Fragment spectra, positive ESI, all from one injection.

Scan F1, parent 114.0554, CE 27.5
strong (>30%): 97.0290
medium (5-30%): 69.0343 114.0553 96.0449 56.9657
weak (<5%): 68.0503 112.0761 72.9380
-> The ion is C5H8NO2+.
Annotated peaks: m/z 114.0553 precursor | m/z 97.0290 C5H5O2+ | m/z 96.0449 C5H6NO+ | m/z 69.0343 C4H5O+ | m/z 68.0503 C4H6N+

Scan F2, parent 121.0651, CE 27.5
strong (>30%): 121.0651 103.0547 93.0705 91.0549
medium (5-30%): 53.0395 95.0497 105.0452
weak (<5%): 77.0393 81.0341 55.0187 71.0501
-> The ion is C8H9O+.
Annotated peaks: m/z 121.0651 precursor | m/z 103.0547 C8H7+ | m/z 95.0497 C6H7O+ | m/z 93.0705 C7H9+ | m/z 91.0549 C7H7+ | m/z 77.0393 C6H5+ | m/z 53.0395 C4H5+

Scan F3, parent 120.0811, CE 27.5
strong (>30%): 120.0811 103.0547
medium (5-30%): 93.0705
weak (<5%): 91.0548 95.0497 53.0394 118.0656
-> The ion is C8H10N+.
Annotated peaks: m/z 120.0811 precursor | m/z 103.0547 C8H7+ | m/z 93.0705 C7H9+ | m/z 91.0548 C7H7+

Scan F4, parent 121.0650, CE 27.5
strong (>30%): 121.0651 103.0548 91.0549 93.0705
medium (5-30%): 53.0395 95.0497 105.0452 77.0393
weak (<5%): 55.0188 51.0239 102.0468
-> The ion is C8H9O+.
Annotated peaks: m/z 121.0651 precursor | m/z 103.0548 C8H7+ | m/z 95.0497 C6H7O+ | m/z 93.0705 C7H9+ | m/z 91.0549 C7H7+ | m/z 77.0393 C6H5+ | m/z 53.0395 C4H5+

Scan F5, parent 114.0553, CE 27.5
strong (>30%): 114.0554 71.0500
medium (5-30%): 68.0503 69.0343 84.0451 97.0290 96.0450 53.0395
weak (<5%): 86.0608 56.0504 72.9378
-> The ion is C5H8NO2+.
Annotated peaks: m/z 114.0554 precursor | m/z 97.0290 C5H5O2+ | m/z 96.0450 C5H6NO+ | m/z 86.0608 C4H8NO+ | m/z 84.0451 C4H6NO+ | m/z 71.0500 C4H7O+ | m/z 69.0343 C4H5O+ | m/z 68.0503 C4H6N+ | m/z 56.0504 C3H6N+ | m/z 53.0395 C4H5+

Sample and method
Organism listed for the study: Sedum alfredii
Acquired on: Q Exactive
Project: Reference metabolome of Sedum alfredii, several tissues, redundant spectra removed
